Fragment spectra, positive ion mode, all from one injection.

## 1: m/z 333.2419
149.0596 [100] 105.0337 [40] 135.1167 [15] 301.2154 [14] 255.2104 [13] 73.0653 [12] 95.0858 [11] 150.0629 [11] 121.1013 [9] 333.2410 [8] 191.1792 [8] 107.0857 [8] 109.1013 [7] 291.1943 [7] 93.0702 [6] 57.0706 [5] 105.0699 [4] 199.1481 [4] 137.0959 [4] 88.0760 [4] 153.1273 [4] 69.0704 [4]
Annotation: Composition C21H33O3+; not identified further. Estimated probability 0.91. Retention 173 s.

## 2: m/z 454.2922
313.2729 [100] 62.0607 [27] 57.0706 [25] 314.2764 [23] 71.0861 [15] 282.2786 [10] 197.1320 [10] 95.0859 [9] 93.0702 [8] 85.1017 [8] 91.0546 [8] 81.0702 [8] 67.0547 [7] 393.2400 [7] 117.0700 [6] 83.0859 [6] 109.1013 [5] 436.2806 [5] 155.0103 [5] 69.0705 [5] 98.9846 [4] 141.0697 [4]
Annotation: LPE 16:0, C21H44NO7P, [M+H]+; lysophosphatidylethanolamine by its class-specific fragments. Retention 175 s.

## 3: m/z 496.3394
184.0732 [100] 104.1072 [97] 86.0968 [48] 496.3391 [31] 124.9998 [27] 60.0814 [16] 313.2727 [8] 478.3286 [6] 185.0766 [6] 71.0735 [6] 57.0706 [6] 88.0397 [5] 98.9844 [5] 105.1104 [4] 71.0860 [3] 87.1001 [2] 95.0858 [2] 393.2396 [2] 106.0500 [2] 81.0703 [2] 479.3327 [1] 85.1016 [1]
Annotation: Fragments are those of a lysophosphatidylcholine. Mass fits LPC 16:0, C24H50NO7P, as [M+H]+. Retention 175 s.

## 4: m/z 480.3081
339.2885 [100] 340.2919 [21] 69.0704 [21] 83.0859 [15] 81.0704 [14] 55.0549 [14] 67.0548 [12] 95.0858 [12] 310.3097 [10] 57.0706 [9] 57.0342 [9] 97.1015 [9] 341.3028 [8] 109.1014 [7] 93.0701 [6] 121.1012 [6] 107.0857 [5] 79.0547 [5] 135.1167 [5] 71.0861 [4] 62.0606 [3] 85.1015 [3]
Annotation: Level 3: LPE 18:1 | C23H46NO7P | [M+H]+. Retention 176 s.

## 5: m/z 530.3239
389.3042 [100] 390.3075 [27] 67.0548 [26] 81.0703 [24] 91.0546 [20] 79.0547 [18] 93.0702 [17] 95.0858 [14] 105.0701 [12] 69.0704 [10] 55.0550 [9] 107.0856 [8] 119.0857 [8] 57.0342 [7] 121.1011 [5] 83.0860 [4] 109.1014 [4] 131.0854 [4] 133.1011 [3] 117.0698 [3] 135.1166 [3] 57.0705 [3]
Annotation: Level 3: LPE 22:4 | C27H48NO7P | [M+H]+. Retention 177 s.

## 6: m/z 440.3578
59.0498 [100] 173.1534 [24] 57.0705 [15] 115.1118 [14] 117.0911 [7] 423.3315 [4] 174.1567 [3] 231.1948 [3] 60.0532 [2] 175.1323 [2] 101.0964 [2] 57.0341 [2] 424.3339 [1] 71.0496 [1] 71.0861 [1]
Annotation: C22H50NO7+; most likely C22H46O7 as [M+NH4]+. No structure assigned. Class: Organooxygen compounds. Estimated probability 0.95. Retention 178 s.
Possible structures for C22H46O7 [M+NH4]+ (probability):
- CCCCOCC(C)OCC(C)OCC(C)OCC(C)OCC(C)OCC(C)O: 29%
- CCCCOC(C)COC(C)COC(C)COC(C)COC(C)COC(C)CO: 18%
- CC(C)COC(C)COC(C)COC(C)COC(C)COC(C)COC(C)CO: 4%
- none of these: 49%

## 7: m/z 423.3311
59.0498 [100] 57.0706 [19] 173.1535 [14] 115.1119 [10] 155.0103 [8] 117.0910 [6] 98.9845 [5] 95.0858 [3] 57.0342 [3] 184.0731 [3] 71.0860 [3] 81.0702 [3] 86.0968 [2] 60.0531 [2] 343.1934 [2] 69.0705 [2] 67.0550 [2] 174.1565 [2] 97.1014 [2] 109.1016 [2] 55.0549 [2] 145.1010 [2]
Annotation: Composition C22H47O7+; not identified further. Class: Organooxygen compounds. Estimated probability 0.99. Retention 179 s.
Possible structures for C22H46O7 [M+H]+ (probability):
- CCCCOCC(C)OCC(C)OCC(C)OCC(C)OCC(C)OCC(C)O: 23%
- CCCCOC(C)COC(C)COC(C)COC(C)COC(C)COC(C)CO: 6%
- CC(C)COC(C)COC(C)COC(C)COC(C)COC(C)COC(C)CO: 5%
- none of these: 66%

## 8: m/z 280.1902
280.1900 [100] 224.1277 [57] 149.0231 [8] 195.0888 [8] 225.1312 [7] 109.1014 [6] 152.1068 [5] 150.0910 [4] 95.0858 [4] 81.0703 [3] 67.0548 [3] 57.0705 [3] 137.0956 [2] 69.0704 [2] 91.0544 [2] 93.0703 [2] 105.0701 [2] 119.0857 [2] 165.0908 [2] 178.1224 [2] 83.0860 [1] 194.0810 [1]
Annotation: C16H26NO3+; most likely C16H25NO3 as [M+H]+. No structure assigned. Estimated probability 0.92. Retention 179 s.

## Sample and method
Mass spectrometer: Q Exactive Plus
Method: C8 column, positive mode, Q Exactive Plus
Run type: blank
Dataset: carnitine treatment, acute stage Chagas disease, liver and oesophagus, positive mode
